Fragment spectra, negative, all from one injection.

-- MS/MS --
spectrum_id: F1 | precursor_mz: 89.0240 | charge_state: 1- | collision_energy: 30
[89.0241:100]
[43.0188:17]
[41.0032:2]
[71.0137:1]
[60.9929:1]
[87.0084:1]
Fragments: 71.0137 C3H3O2-, 60.9929 CHO3-, 43.0188 C2H3O-, 41.0032 C2HO-. The ion is C3H5O3-. (p = 1.00). Retention time: 4.0 min.

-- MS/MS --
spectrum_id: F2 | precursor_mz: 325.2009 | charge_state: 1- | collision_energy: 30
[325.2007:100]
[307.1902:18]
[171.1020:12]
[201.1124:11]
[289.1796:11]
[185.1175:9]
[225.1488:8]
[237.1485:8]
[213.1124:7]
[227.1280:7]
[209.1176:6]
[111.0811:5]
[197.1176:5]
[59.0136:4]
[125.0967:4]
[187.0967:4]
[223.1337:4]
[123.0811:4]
Main product ions: 307.1902 C18H27O4-, 201.1124 C10H17O4-, 171.1020 C9H15O3-. The ion is C18H29O5-. (p = 1.00). Retention time: 4.0 min.

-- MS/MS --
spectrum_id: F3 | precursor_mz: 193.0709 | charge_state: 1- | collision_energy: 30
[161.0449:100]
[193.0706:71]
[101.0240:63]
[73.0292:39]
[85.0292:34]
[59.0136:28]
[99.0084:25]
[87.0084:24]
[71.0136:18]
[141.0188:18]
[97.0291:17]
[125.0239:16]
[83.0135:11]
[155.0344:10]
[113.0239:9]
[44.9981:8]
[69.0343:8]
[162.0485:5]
Neutral losses: CH4O (methanol) to 161.0449. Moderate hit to Quebrachitol, COC1C(O)C(O)C(O)C(O)C1O; C7H14O6 as [M-H]-. The formula is firmer than the structure. Retention time: 4.0 min.

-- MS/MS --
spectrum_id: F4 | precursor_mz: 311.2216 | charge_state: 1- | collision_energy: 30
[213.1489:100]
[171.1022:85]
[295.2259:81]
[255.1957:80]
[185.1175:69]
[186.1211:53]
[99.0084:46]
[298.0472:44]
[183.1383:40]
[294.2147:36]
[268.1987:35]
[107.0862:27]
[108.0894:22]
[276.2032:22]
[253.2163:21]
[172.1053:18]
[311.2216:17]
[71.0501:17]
Peaks explained: 255.1957 C15H27O3-, 213.1489 C12H21O3-, 185.1175 C10H17O3-, 171.1022 C9H15O3-. The ion is C18H31O4-. (p = 0.98). Retention time: 4.0 min.

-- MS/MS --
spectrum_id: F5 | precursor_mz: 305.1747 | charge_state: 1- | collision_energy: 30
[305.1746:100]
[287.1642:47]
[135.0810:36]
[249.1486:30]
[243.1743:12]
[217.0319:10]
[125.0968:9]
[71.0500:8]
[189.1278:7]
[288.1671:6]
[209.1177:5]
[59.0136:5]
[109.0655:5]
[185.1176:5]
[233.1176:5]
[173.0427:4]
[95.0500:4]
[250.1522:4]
Fragments: 287.1642 C18H23O3-, 249.1486 C15H21O3-, 243.1743 C17H23O-, 135.0810 C9H11O-, 125.0968 C8H13O-, 71.0500 C4H7O-. The ion is C18H25O4-. (p = 1.00). Retention time: 4.0 min.

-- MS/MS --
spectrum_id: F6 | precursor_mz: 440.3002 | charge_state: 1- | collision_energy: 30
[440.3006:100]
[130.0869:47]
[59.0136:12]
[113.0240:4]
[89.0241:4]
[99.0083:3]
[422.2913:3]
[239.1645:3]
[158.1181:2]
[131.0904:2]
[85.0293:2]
Assigned ions: 239.1645 C14H23O3-, 130.0869 C6H12NO2-, 113.0240 C5H5O3-, 99.0083 C4H3O3-, 89.0241 C3H5O3-, 59.0136 C2H3O2-. C24H42NO6-; most likely C24H43NO6 as [M-H]-. No structure assigned. (p = 0.95). Retention time: 4.0 min.

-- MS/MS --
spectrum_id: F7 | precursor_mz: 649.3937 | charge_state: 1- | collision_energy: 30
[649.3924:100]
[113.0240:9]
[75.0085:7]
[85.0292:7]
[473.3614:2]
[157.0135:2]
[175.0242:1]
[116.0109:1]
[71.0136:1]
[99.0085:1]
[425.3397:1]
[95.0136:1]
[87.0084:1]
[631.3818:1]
Fragment formulas: 113.0240 C5H5O3-, 85.0292 C4H5O2-, 75.0085 C2H3O3-. Level 3: related to the [M-H]- ion of Olean-12-en-28-oic acid, 3-(beta-D-glucopyranuronosyloxy)-23-hydroxy-, (3beta,5xi,9xi,18xi)-, CC1(C)CCC2(C(=O)O)CCC3(C)C(=CCC4C5(C)CCC(OC6OC(C(=O)O)C(O)C(O)C6O)C(C)(CO)C5CCC43C)C2C1, with +H2 (+2.0157 Da). That gives C36H58O10 ([M-H]-). The link is tentative. Retention time: 4.1 min.

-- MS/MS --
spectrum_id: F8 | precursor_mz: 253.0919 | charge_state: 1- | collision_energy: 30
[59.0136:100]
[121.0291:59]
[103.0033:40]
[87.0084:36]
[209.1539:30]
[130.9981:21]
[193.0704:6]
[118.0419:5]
Main product ions: 121.0291 C7H5O2-, 59.0136 C2H3O2-. The ion is C9H17O8-. (p = 0.99). Retention time: 4.1 min.
Possible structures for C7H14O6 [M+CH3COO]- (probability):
Quebrachitol, COC1C(O)C(O)C(O)C(O)C1O, p=0.10
Methyl beta-galactoside, COC1OC(CO)C(O)C(O)C1O, p=0.04
something else, p=0.86

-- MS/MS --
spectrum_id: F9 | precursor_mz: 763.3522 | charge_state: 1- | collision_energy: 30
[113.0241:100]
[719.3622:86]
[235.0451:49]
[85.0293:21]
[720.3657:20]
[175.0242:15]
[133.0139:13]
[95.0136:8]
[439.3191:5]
Fragment formulas: 719.3622 C38H55O13-, 235.0451 C8H11O8-, 113.0241 C5H5O3-. C39H55O15-; most likely C39H56O15 as [M-H]-. No structure assigned. (p = 0.95). Retention time: 4.1 min.

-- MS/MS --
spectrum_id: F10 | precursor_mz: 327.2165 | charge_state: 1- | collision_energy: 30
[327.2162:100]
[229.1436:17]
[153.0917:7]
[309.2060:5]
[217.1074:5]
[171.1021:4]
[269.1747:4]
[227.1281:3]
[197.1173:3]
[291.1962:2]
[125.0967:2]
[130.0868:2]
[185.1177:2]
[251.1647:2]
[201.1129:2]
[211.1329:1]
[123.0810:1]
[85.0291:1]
Fragments: 309.2060 C18H29O4-, 229.1436 C12H21O4-, 153.0917 C9H13O2-. The ion is C18H31O5-. (p = 1.00). Retention time: 4.1 min.

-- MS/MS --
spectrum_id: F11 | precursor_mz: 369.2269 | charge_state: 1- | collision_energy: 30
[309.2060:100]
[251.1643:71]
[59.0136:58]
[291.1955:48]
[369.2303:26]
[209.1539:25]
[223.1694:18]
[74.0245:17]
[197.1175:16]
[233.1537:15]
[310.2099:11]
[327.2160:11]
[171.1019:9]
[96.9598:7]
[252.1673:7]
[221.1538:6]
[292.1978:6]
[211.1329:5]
Fragments: 309.2060 C18H29O4-, 251.1643 C15H23O3-. The ion is C20H33O6-. (p = 1.00). Retention time: 4.1 min.

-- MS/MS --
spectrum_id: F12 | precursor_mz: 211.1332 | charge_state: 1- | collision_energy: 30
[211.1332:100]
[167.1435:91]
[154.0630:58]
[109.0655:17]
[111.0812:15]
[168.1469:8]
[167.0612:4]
Main product ions: 167.1435 C11H19O-, 111.0812 C7H11O-, 109.0655 C7H9O-. The ion is C12H19O3-. Possibly formed in the source. (p = 1.00). Retention time: 4.1 min.

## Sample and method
Source: Medicago sativa (alfalfa silage)
MS platform: Thermo Orbitrap Exploris 120
Material: alfalfa silage
Treatment: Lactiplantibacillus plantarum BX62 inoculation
Method: negative mode
Run details: factor: BX62 inoculation; sample source: BX62 Silage; chromatography: Reversed phase; Phenomenex Kinetex HILIC (50 x 2.1 mm, 2.6 μm)
Data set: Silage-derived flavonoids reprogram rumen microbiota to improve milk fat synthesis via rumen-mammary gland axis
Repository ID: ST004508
